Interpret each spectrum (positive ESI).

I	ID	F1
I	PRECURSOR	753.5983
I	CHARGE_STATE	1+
peak(135.1149, 8) (C10H15+)
peak(149.1321, 4)
peak(163.1478, 8) (C12H19+)
peak(177.1643, 7) (C13H21+)
peak(181.1228, 6) (C11H17O2+)
peak(189.1613, 4)
peak(191.1773, 4)
peak(195.1385, 10) (C12H19O2+)
peak(209.1521, 4) (C13H21O2+)
peak(217.1933, 4)
peak(223.1696, 5) (C14H23O2+)
peak(245.2249, 6) (C18H29+)
peak(249.1839, 9) (C16H25O2+)
peak(263.1975, 6) (C17H27O2+)
peak(323.2755, 8)
peak(341.2807, 14) (C24H37O+)
peak(359.2912, 100) (C24H39O2+)
peak(360.2975, 25)
The ion is C48H81O6+. Class: Steroids and steroid derivatives. Observed at 7.3 min.

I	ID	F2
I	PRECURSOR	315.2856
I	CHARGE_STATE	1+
peak(77.0385, 19) (C6H5+)
peak(79.0541, 21) (C6H7+)
peak(81.0675, 28)
peak(91.0545, 22) (C7H7+)
peak(93.0691, 63) (C7H9+)
peak(95.0839, 64) (C7H11+)
peak(97.0641, 58) (C6H9O+)
peak(97.0995, 27) (C7H13+)
peak(107.0839, 95) (C8H11+)
peak(109.0986, 57)
peak(111.0779, 22)
peak(121.0994, 70) (C9H13+)
peak(135.1152, 100) (C10H15+)
peak(136.1159, 21)
peak(149.1299, 51)
peak(163.1463, 18) (C12H19+)
peak(181.1579, 17)
peak(247.2362, 26)
Likely formula C19H38O3 ([M+H]+, ion C19H39O3+). Class: Fatty Acyls. Observed at 8.5 min.

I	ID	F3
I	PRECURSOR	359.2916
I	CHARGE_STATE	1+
peak(81.0691, 18) (C6H9+)
peak(93.0699, 45) (C7H9+)
peak(95.0856, 56) (C7H11+)
peak(105.0688, 20) (C8H9+)
peak(107.0850, 92) (C8H11+)
peak(109.1002, 35) (C8H13+)
peak(119.0839, 24) (C9H11+)
peak(121.1004, 73) (C9H13+)
peak(123.1162, 20) (C9H15+)
peak(133.0998, 30) (C10H13+)
peak(135.1162, 100) (C10H15+)
peak(147.1161, 34) (C11H15+)
peak(149.1316, 61) (C11H17+)
peak(161.1320, 25) (C12H17+)
peak(163.1472, 24) (C12H19+)
peak(177.1270, 19) (C12H17O+)
peak(177.1629, 15) (C13H21+)
peak(195.1367, 16) (C12H19O2+)
The ion is C24H39O2+. Class: Steroids and steroid derivatives. May be an in-source fragment. Possibly an in-source product of F1. Observed at 7.3 min.

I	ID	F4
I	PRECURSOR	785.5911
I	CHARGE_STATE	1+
peak(135.1146, 6)
peak(147.1153, 2)
peak(155.0707, 2)
peak(161.1308, 2)
peak(195.1373, 3)
peak(215.1775, 2)
peak(221.1516, 3)
peak(275.2000, 2)
peak(321.2577, 2)
peak(339.2654, 11) (C24H35O+)
peak(340.2699, 3)
peak(355.2607, 4)
peak(357.2764, 100) (C24H37O2+)
peak(358.2812, 25)
peak(359.2848, 4)
peak(373.2699, 2)
peak(375.2892, 10) (C24H39O3+)
peak(376.2908, 3)
The ion is C48H81O8+. Class: Steroids and steroid derivatives. Observed at 5.9 min.
Ranked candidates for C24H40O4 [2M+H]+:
0.30 ChenoDeoxyCholic acid, CC(CCC(=O)O)C1CCC2C3C(O)CC4CC(O)CCC4(C)C3CCC12C
0.06 Hyodeoxycholic acid, CC(CCC(=O)O)C1CCC2C3CC(O)C4CC(O)CCC4(C)C3CCC12C
0.64 something else

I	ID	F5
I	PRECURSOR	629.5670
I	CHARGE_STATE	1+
peak(109.1005, 4) (C8H13+)
peak(111.1164, 5) (C8H15+)
peak(121.0998, 6) (C9H13+)
peak(135.1151, 12) (C10H15+)
peak(139.1111, 4) (C9H15O+)
peak(149.1310, 10) (C11H17+)
peak(151.1469, 4)
peak(163.1470, 7) (C12H19+)
peak(167.1410, 5) (C11H19O+)
peak(177.1624, 6) (C13H21+)
peak(191.1770, 7) (C14H23+)
peak(199.1669, 4) (C12H23O2+)
peak(247.2391, 65) (C18H31+)
peak(248.2423, 12)
peak(265.2498, 78) (C18H33O+)
peak(266.2527, 15)
peak(297.2753, 100) (C19H37O2+)
peak(298.2793, 19)
The ion is C38H77O6+. Class: Fatty Acyls. Observed at 8.5 min.

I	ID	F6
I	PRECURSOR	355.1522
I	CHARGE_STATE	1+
peak(94.0769, 7)
peak(95.0494, 9) (C6H7O+)
peak(107.0853, 6) (C8H11+)
peak(111.0427, 6) (C6H7O2+)
peak(120.0783, 7)
peak(131.0330, 10) (C5H7O4+)
peak(131.0830, 11)
peak(147.0775, 7)
peak(151.0406, 12)
peak(172.1114, 7)
peak(173.1344, 7)
peak(179.0327, 100) (C9H7O4+)
peak(179.1108, 7)
peak(180.0376, 11)
peak(193.0521, 15)
peak(243.1052, 8)
peak(254.1477, 6)
peak(322.2034, 6)
Likely formula C21H22O5 ([M+H]+, ion C21H23O5+). Class: Flavonoids. Observed at 5.3 min.
Ranked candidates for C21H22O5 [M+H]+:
0.16 isoxanthohumol, COc1cc(O)c(CC=C(C)C)c2c1C(=O)CC(c1ccc(O)cc1)O2
0.07 Mundulea flavanone B, COc1cc(O)c2c(c1CC=C(C)C)OC(c1ccc(O)cc1)CC2=O
0.04 CC(C)=CCc1c(O)cc(CO)c2c1OC(c1ccc(O)cc1)CC2=O
0.73 something else

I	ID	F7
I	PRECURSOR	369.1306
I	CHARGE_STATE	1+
peak(117.0328, 28) (C8H5O+)
peak(136.0515, 7)
peak(137.0583, 9) (C8H9O2+)
peak(145.0276, 100) (C9H5O2+)
peak(145.1001, 14)
peak(146.0333, 13)
peak(147.1147, 24)
peak(149.0582, 21) (C9H9O2+)
peak(161.0590, 14) (C10H9O2+)
peak(177.0537, 96) (C10H9O3+)
peak(178.0571, 10)
peak(199.1458, 9)
peak(213.1635, 6)
peak(221.0600, 7) (C15H9O2+)
peak(225.0937, 10)
peak(253.0868, 17) (C16H13O3+)
peak(268.2593, 6)
peak(285.1113, 9) (C17H17O4+ loss of C4H4O2)
C21H20O6, [M+H]+: curcumin or an isomer (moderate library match). COc1cc(C=CC(=O)CC(=O)C=Cc2ccc(O)c(OC)c2)ccc1O. Compound class: Diarylheptanoids. Observed at 6.0 min.

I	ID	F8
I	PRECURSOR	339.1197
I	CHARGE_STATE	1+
peak(91.0533, 18)
peak(119.0493, 35) (C8H7O+)
peak(131.0468, 13)
peak(136.0539, 9)
peak(143.0827, 11)
peak(145.0271, 75) (C9H5O2+)
peak(146.0327, 8)
peak(147.0422, 100) (C9H7O2+)
peak(148.0443, 10)
peak(149.0641, 8)
peak(177.0538, 75) (C10H9O3+)
peak(189.0515, 9)
peak(195.0768, 15)
peak(219.0644, 10) (C12H11O4+)
peak(223.0730, 27) (C15H11O2+)
peak(223.1487, 8)
peak(255.1010, 11) (C16H15O3+ loss of C4H4O2)
peak(307.2505, 9)
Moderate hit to Demethoxycurcumin, COc1cc(C=CC(=O)CC(=O)C=Cc2ccc(O)cc2)ccc1O; C20H18O5 as [M+H]+. The formula is firmer than the structure. Class: Phenylpropanoids and polyketides / Diarylheptanoids. Observed at 5.9 min.

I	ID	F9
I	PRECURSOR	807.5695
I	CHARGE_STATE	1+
peak(87.0439, 3)
peak(120.0799, 3)
peak(125.0562, 3)
peak(155.0691, 11) (C8H11O3+)
peak(165.0895, 3)
peak(166.0864, 2)
peak(167.0948, 3)
peak(191.0873, 3)
peak(317.2418, 3)
peak(357.2773, 5)
peak(381.3100, 3)
peak(399.3288, 4)
peak(400.3143, 3)
peak(401.3390, 3)
peak(413.2662, 9)
peak(415.2803, 100)
peak(416.2771, 24)
peak(417.2849, 7)
The ion is C48H80NaO8+. Class: Steroids and steroid derivatives. Observed at 5.9 min.

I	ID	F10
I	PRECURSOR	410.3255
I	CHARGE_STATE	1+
peak(107.0859, 20) (C8H11+)
peak(109.1013, 13) (C8H13+)
peak(133.0996, 14) (C10H13+)
peak(135.1166, 23) (C10H15+)
peak(147.1157, 34) (C11H15+)
peak(149.1349, 20)
peak(161.1312, 21) (C12H17+)
peak(163.1478, 14) (C12H19+)
peak(175.1480, 19) (C13H19+)
peak(195.1347, 19)
peak(201.1628, 16) (C15H21+)
peak(203.1799, 14) (C15H23+)
peak(215.1792, 34) (C16H23+)
peak(221.1532, 14) (C14H21O2+)
peak(247.1688, 26)
peak(275.2040, 14)
peak(357.2781, 100) (C24H37O2+ loss of 2 H2O + NH3)
peak(358.2822, 22)
Tentative: Deoxycholic acid (C24H40O4, [M+NH4]+), CC(CCC(=O)O)C1CCC2C3CCC4CC(O)CCC4(C)C3CC(O)C12C, or a close isomer. Could also be ChenoDeoxyCholic acid (CC(CCC(=O)O)C1CCC2C3C(O)CC4CC(O)CCC4(C)C3CCC12C). Belongs to Lipids and lipid-like molecules > Steroids and steroid derivatives. Observed at 6.3 min.

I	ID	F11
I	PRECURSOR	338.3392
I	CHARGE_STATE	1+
peak(81.0712, 45)
peak(83.0863, 33) (C6H11+)
peak(91.0543, 36)
peak(93.0704, 90) (C7H9+)
peak(95.0858, 96) (C7H11+)
peak(97.0652, 67) (C6H9O+)
peak(97.1013, 80) (C7H13+)
peak(100.0764, 80) (C5H10NO+)
peak(107.0856, 100) (C8H11+)
peak(109.1017, 65) (C8H13+)
peak(111.0812, 44) (C7H11O+)
peak(111.1173, 45) (C8H15+)
peak(114.0930, 58)
peak(121.1010, 81) (C9H13+)
peak(125.0974, 29)
peak(135.1169, 79) (C10H15+)
peak(139.1106, 31) (C9H15O+)
peak(149.1311, 40) (C11H17+)
[M+H]+ of C22H43NO. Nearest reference: FA 22:1 amide; the fit is partial. Double-bond position and branching are not determined. Class: fatty acid amide. Observed at 9.8 min.

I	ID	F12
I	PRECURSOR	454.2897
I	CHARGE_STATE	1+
peak(95.0873, 7)
peak(98.9842, 85) (H4O4P+)
peak(109.1011, 10) (C8H13+)
peak(123.1151, 14) (C9H15+)
peak(133.0997, 7) (C10H13+)
peak(145.0981, 6)
peak(147.1161, 14) (C11H15+)
peak(149.0991, 8)
peak(155.0103, 100) (C3H8O5P+)
peak(173.0174, 9)
peak(175.1473, 7) (C13H19+)
peak(185.1322, 8) (C14H17+)
peak(187.1464, 9) (C14H19+)
peak(217.1525, 7)
peak(231.1365, 8) (C15H19O2+)
peak(282.2784, 24) (C18H36NO+)
peak(313.2726, 82) (C19H37O3+)
peak(314.2694, 18) (C18H36NO3+)
Fragments are those of a lysophosphatidylethanolamine. Mass fits LPE 16:0, C21H44NO7P, as [M+H]+. The spectrum gives chain length, not branching or attachment site. Observed at 6.7 min.

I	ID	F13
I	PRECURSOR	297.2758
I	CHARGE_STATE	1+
peak(77.0387, 24) (C6H5+)
peak(79.0549, 35) (C6H7+)
peak(81.0699, 28) (C6H9+)
peak(83.0492, 11) (C5H7O+)
peak(83.0846, 8) (C6H11+)
peak(91.0536, 52) (C7H7+)
peak(93.0696, 100) (C7H9+)
peak(95.0853, 77) (C7H11+)
peak(97.0644, 44) (C6H9O+)
peak(97.1003, 23) (C7H13+)
peak(105.0700, 15) (C8H9+)
peak(107.0846, 98) (C8H11+)
peak(109.1013, 35) (C8H13+)
peak(111.0799, 32) (C7H11O+)
peak(121.1010, 47) (C9H13+)
peak(125.0963, 12) (C8H13O+)
peak(135.1157, 54) (C10H15+)
peak(149.1308, 17) (C11H17+)
The ion is C19H37O2+. Class: Fatty Acyls. Observed at 8.5 min.

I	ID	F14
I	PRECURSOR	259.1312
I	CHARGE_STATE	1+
peak(77.0398, 5)
peak(90.0476, 4)
peak(91.0545, 8) (C7H7+)
peak(93.0688, 4) (C7H9+)
peak(95.0502, 4) (C6H7O+)
peak(103.0538, 27) (C8H7+)
peak(105.0698, 13) (C8H9+)
peak(107.0492, 100) (C7H7O+)
peak(108.0532, 7)
peak(119.0488, 4) (C8H7O+)
peak(121.0655, 21) (C8H9O+)
peak(134.0711, 4)
peak(135.0807, 6) (C9H11O+)
peak(138.0659, 9)
peak(150.0664, 12)
peak(151.0717, 4)
peak(153.0889, 4) (C9H13O2+)
peak(165.0898, 7) (C10H13O2+ loss of C6H6O)
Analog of Dihydroresveratrol (Oc1ccc(CCc2cc(O)cc(O)c2)cc1); mass difference +28.0313, +C2H4. 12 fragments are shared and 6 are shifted. That gives C16H18O3 ([M+H]+). The formula is firmer than the structure. Observed at 6.0 min.

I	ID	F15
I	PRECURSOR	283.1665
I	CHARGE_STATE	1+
peak(91.0548, 4) (C7H7+)
peak(103.0528, 2)
peak(105.0686, 12) (C8H9+)
peak(106.0728, 2)
peak(107.0480, 100) (C7H7O+)
peak(108.0506, 8)
peak(115.0559, 3)
peak(119.0842, 4) (C9H11+)
peak(132.0556, 5)
peak(133.0636, 50) (C9H9O+)
peak(133.0961, 2)
peak(134.0667, 2)
peak(145.0640, 3)
peak(147.0770, 8)
peak(189.1233, 2)
peak(189.1594, 3)
peak(203.1778, 2)
peak(211.1526, 2)
The ion is C19H23O2+. Observed at 6.4 min.
Ranked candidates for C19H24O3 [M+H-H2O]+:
0.10 Centrolobol, Oc1ccc(CCCCC(O)CCc2ccc(O)cc2)cc1
0.90 something else

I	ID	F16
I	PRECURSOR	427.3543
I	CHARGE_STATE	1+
peak(95.0897, 10)
peak(107.0831, 10)
peak(109.0979, 10)
peak(137.0928, 10)
peak(149.1006, 15)
peak(159.1144, 15)
peak(165.0903, 100) (C10H13O2+)
peak(166.0989, 13)
peak(175.1075, 12)
peak(177.0887, 27) (C11H13O2+)
peak(179.1105, 10)
peak(181.0813, 11)
peak(189.0884, 11) (C12H13O2+)
peak(191.1041, 34) (C12H15O2+)
peak(201.1276, 10) (C14H17O+)
peak(203.1045, 46) (C13H15O2+)
peak(205.1174, 11)
peak(231.1367, 10) (C15H19O2+)
The ion is C29H47O2+. Class: Prenol lipids. Observed at 8.7 min.
Ranked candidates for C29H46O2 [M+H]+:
0.48 CC(C)=CCCC(C)=CCCC(C)CCCC1(C)CCc2c(C)c(O)c(C)c(C)c2O1
0.52 something else

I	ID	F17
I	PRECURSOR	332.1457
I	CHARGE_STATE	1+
peak(95.0562, 2)
peak(105.0327, 80) (C7H5O+ benzoyl)
peak(106.0358, 5)
peak(127.0384, 2)
peak(133.1012, 5) (C10H13+)
peak(135.1230, 4)
peak(149.0590, 100) (C9H9O2+)
peak(150.0625, 12)
peak(165.0908, 3)
peak(165.1105, 3)
peak(201.0355, 5)
peak(225.0399, 5)
peak(261.1042, 2)
Diethylene glycol dibenzoate, O=C(OCCOCCOC(=O)c1ccccc1)c1ccccc1; C18H18O5, [M+NH4]+. No standard was run. Class: Benzene and substituted derivatives. Observed at 6.4 min.
Ranked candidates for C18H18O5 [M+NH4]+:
0.94 Diethylene glycol dibenzoate, O=C(OCCOCCOC(=O)c1ccccc1)c1ccccc1
0.06 something else

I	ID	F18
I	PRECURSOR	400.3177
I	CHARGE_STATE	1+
peak(95.0854, 70) (C7H11+)
peak(107.0852, 61) (C8H11+)
peak(109.0995, 45) (C8H13+)
peak(119.0843, 32) (C9H11+)
peak(121.0999, 59) (C9H13+)
peak(123.1177, 29) (C9H15+)
peak(133.1012, 39) (C10H13+)
peak(135.1155, 100) (C10H15+)
peak(145.0999, 32) (C11H13+)
peak(147.1154, 53) (C11H15+)
peak(149.1304, 95) (C11H17+)
peak(163.1471, 49) (C12H19+)
peak(175.1456, 44)
peak(187.1455, 40)
peak(201.1628, 30) (C15H21+)
peak(213.1573, 25)
peak(323.2705, 31) (C24H35+ loss of C2H7NO2)
peak(359.2933, 29) (C24H39O2+ loss of C2H3N)
Level 4: C26H41NO2 | [M+H]+. Observed at 7.3 min.

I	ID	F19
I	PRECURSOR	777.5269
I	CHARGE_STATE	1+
peak(307.2352, 1)
peak(309.2561, 1)
peak(325.2481, 20)
peak(326.2517, 5)
peak(327.2589, 1)
peak(335.2336, 2)
peak(353.2447, 9) (C24H33O2+)
peak(354.2479, 2)
peak(355.2582, 4)
peak(371.2543, 100) (C24H35O3+)
peak(372.2578, 24)
peak(373.2661, 7)
peak(389.2647, 23) (C24H37O4+)
peak(390.2691, 6)
peak(391.2787, 2)
peak(411.2454, 2)
The ion is C48H73O8+. Class: Steroids and steroid derivatives. Observed at 6.1 min.

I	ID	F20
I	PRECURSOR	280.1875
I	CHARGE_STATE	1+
peak(81.0716, 3)
peak(105.0691, 5) (C8H9+)
peak(107.0885, 3)
peak(108.0774, 4)
peak(109.0634, 5) (C7H9O+)
peak(109.0991, 10)
peak(136.1114, 5) (C9H14N+)
peak(150.0924, 32)
peak(151.0976, 4)
peak(152.1063, 13) (C9H14NO+)
peak(180.0649, 5) (C9H10NO3+)
peak(194.0791, 28) (C10H12NO3+ loss of C6H14)
peak(195.0867, 35)
peak(196.0902, 5)
peak(224.1250, 100) (C12H18NO3+ loss of C4H8)
peak(225.1333, 13)
peak(251.1432, 3)
peak(280.1843, 17)
Likely formula C16H25NO3 ([M+H]+, ion C16H26NO3+). Observed at 6.7 min.

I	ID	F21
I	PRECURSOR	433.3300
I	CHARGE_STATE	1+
peak(105.0678, 6)
peak(119.0834, 7)
peak(131.0845, 7) (C10H11+)
peak(133.1014, 10) (C10H13+)
peak(135.1134, 6)
peak(145.0999, 10) (C11H13+)
peak(147.1155, 26) (C11H15+)
peak(151.0738, 4) (C9H11O2+)
peak(159.1136, 19)
peak(161.1309, 21) (C12H17+)
peak(162.1369, 4)
peak(163.1105, 5) (C11H15O+)
peak(173.1301, 10)
peak(255.2088, 100) (C19H27+)
peak(256.2106, 22)
peak(257.2224, 4)
peak(273.2206, 39) (C19H29O+)
peak(274.2239, 10)
Likely formula C27H44O4 ([M+H]+, ion C27H45O4+). Observed at 7.3 min.

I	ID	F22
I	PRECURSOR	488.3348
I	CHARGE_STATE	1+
peak(100.0754, 17) (C5H10NO+)
peak(121.0650, 27) (C8H9O+)
peak(156.1029, 11)
peak(161.0952, 14) (C11H13O+)
peak(161.1318, 56) (C12H17+)
peak(165.0904, 27) (C10H13O2+)
peak(178.1258, 17)
peak(271.2037, 96) (C19H27O+)
peak(272.2026, 15)
peak(381.2777, 43) (C26H37O2+)
peak(382.2826, 11)
peak(410.3030, 48) (C27H40NO2+ loss of C2H6O3)
peak(412.3150, 11)
peak(428.3162, 100) (C27H42NO3+ loss of C2H4O2)
peak(429.3203, 43)
peak(430.3217, 12)
peak(470.3238, 13) (C29H44NO4+ loss of H2O)
peak(488.3309, 19) (precursor)
Likely formula C29H45NO5 ([M+H]+, ion C29H46NO5+). Class: Steroids and steroid derivatives. Observed at 5.2 min.

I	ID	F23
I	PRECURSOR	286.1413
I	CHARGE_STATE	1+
peak(103.0554, 4)
peak(112.0777, 2)
peak(115.0546, 59) (C9H7+)
peak(116.0587, 5)
peak(117.0713, 3)
peak(135.0444, 39) (C8H7O2+)
peak(136.0480, 2)
peak(143.0488, 45) (C10H7O+)
peak(144.0523, 4)
peak(151.0997, 6)
peak(159.0434, 11) (C10H7O2+)
peak(171.0444, 32) (C11H7O2+)
peak(172.0480, 5)
peak(173.0599, 14) (C11H9O2+)
peak(174.0620, 2)
peak(201.0536, 100) (C12H9O3+ loss of C5H11N)
peak(202.0571, 11)
peak(286.1436, 3) (precursor)
C17H19NO3, seen as [M+H]+. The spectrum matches Piperine, O=C(C=CC=Cc1ccc2c(c1)OCO2)N1CCCCC1 (MSI level 2). Compound class: Alkaloids and derivatives. Observed at 5.9 min.

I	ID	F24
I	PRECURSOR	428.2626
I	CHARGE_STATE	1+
peak(95.0869, 15)
peak(107.0843, 20) (C8H11+)
peak(133.1010, 39) (C10H13+)
peak(135.0808, 33) (C9H11O+)
peak(149.0926, 15)
peak(159.1136, 24)
peak(173.1312, 41) (C13H17+)
peak(175.1472, 35) (C13H19+)
peak(177.1229, 20)
peak(191.1415, 100) (C13H19O+)
peak(201.1255, 58) (C14H17O+)
peak(203.1414, 18) (C14H19O+)
peak(219.1369, 50) (C14H19O2+)
peak(237.1466, 18) (C14H21O3+)
peak(241.1949, 19)
peak(251.1771, 15)
peak(269.1871, 22) (C19H25O+)
peak(297.1729, 19)
Tentative: Forskolin (C22H34O7, [M+NH4]+), C=CC1(C)CC(=O)C2(O)C(C)(O1)C(OC(C)=O)C(O)C1C(C)(C)CCC(O)C12C, or a close isomer. Class: Prenol lipids. Observed at 6.0 min.

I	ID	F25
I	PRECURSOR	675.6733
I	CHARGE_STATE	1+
peak(109.1002, 5) (C8H13+)
peak(111.1166, 5) (C8H15+)
peak(114.0913, 7) (C6H12NO+)
peak(121.0993, 6) (C9H13+)
peak(128.1054, 7) (C7H14NO+)
peak(135.1167, 5) (C10H15+)
peak(139.1102, 6) (C9H15O+)
peak(142.1231, 8) (C8H16NO+)
peak(149.1309, 6) (C11H17+)
peak(184.1680, 7) (C11H22NO+)
peak(198.1827, 7) (C12H24NO+)
peak(226.2151, 7) (C14H28NO+)
peak(254.2453, 5) (C16H32NO+)
peak(303.3023, 20) (C22H39+)
peak(321.3136, 26) (C22H41O+)
peak(322.3171, 5)
peak(338.3392, 100) (C22H44NO+)
peak(339.3409, 24)
The ion is C44H87N2O2+. Class: Fatty Acyls. Observed at 9.8 min.

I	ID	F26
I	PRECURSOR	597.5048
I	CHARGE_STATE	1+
peak(81.0705, 9) (C6H9+)
peak(95.0884, 13)
peak(109.1021, 11) (C8H13+)
peak(111.1154, 16) (C8H15+)
peak(123.1146, 15)
peak(141.1268, 67) (C9H17O+)
peak(165.1258, 8) (C11H17O+)
peak(175.1499, 11)
peak(177.1118, 8)
peak(181.1571, 9) (C12H21O+)
peak(245.2267, 22) (C18H29+)
peak(253.2526, 34) (C17H33O+)
peak(263.2335, 27) (C18H31O+)
peak(281.2457, 26) (C18H33O2+)
peak(297.1350, 9)
peak(299.2567, 100) (C18H35O3+)
peak(300.2636, 19)
peak(321.2365, 12)
The ion is C36H69O6+. Observed at 7.8 min.

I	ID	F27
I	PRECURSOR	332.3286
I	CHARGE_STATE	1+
peak(91.0536, 100) (C7H7+)
peak(92.0577, 15)
peak(93.0734, 5)
peak(101.0592, 5)
peak(107.0828, 4)
peak(149.1300, 4)
peak(158.9101, 4)
peak(207.0334, 4)
peak(240.2657, 45) (C16H34N+ loss of C7H8)
peak(332.3320, 10) (precursor)
Benzyl-dimethyl-tetradecylammonium, CCCCCCCCCCCCCC[N+](C)(C)Cc1ccccc1 or a close isomer (C23H42N, [M]+). Class: Benzene and substituted derivatives. Observed at 7.8 min.
Ranked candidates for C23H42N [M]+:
0.93 Benzyl-dimethyl-tetradecylammonium, CCCCCCCCCCCCCC[N+](C)(C)Cc1ccccc1
0.07 something else

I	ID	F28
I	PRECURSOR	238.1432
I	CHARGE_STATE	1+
peak(91.0542, 23) (C7H7+)
peak(94.0641, 8) (C6H8N+)
peak(95.0843, 8) (C7H11+)
peak(106.0645, 15) (C7H8N+)
peak(107.0704, 17) (C4H11O3+)
peak(108.0784, 8)
peak(109.0638, 15) (C7H9O+)
peak(117.0671, 10)
peak(119.0837, 24) (C9H11+)
peak(121.0891, 27)
peak(136.1105, 68) (C9H14N+)
peak(137.1143, 11)
peak(148.0744, 100) (C9H10NO+ loss of C4H10O2)
peak(149.0770, 10)
peak(162.0878, 9)
peak(163.0941, 10)
peak(178.1222, 74) (C11H16NO+ loss of C2H4O2)
peak(179.1262, 8)
Likely formula C13H19NO3 ([M+H]+, ion C13H20NO3+). Observed at 5.2 min.

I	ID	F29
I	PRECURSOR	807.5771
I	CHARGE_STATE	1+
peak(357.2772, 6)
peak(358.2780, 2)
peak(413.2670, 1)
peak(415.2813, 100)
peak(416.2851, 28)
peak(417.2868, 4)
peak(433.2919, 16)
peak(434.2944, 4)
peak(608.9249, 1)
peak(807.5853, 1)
The ion is C48H80NaO8+. Class: Steroids and steroid derivatives. Observed at 6.3 min.

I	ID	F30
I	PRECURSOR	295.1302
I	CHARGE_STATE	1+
peak(77.0381, 6) (C6H5+)
peak(91.0535, 13) (C7H7+)
peak(103.0534, 12) (C8H7+)
peak(107.0484, 100) (C7H7O+)
peak(108.0522, 12)
peak(121.0645, 58) (C8H9O+)
peak(122.0675, 5)
peak(131.0466, 4)
peak(133.0654, 5) (C9H9O+)
peak(145.0648, 14) (C10H9O+)
peak(147.0786, 8) (C10H11O+)
peak(153.0620, 3)
peak(159.0769, 3)
peak(171.0782, 9) (C12H11O+)
peak(173.0578, 23) (C11H9O2+)
peak(174.0651, 3)
peak(187.0745, 7) (C12H11O2+)
peak(188.0813, 3)
Likely formula C19H18O3 ([M+H]+, ion C19H19O3+). Observed at 5.3 min.

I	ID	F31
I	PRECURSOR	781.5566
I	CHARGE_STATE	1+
peak(145.0998, 1)
peak(215.1762, 2)
peak(245.1501, 2)
peak(309.2538, 35) (C23H33+)
peak(310.2577, 8)
peak(319.2382, 2)
peak(327.2657, 2)
peak(337.2494, 13) (C24H33O+)
peak(338.2521, 4)
peak(355.2591, 67) (C24H35O2+)
peak(356.2629, 17)
peak(357.2680, 2)
peak(373.2696, 100) (C24H37O3+)
peak(374.2726, 24)
peak(375.2760, 3)
peak(391.2809, 43) (C24H39O4+)
peak(392.2842, 10)
peak(393.2865, 1)
The ion is C48H77O8+. Class: Steroids and steroid derivatives. Observed at 5.9 min.

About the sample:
Organisms in the study include: Homo sapiens, Bacteria
Acquired on: Orbitrap Fusion
Preparation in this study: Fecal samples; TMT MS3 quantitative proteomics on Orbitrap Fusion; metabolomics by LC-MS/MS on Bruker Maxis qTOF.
Data set: UC Severity Multiomics MSV000082094
Keywords: Ulcerative Colitis, Metaproteomics, Quantitative Proteomics
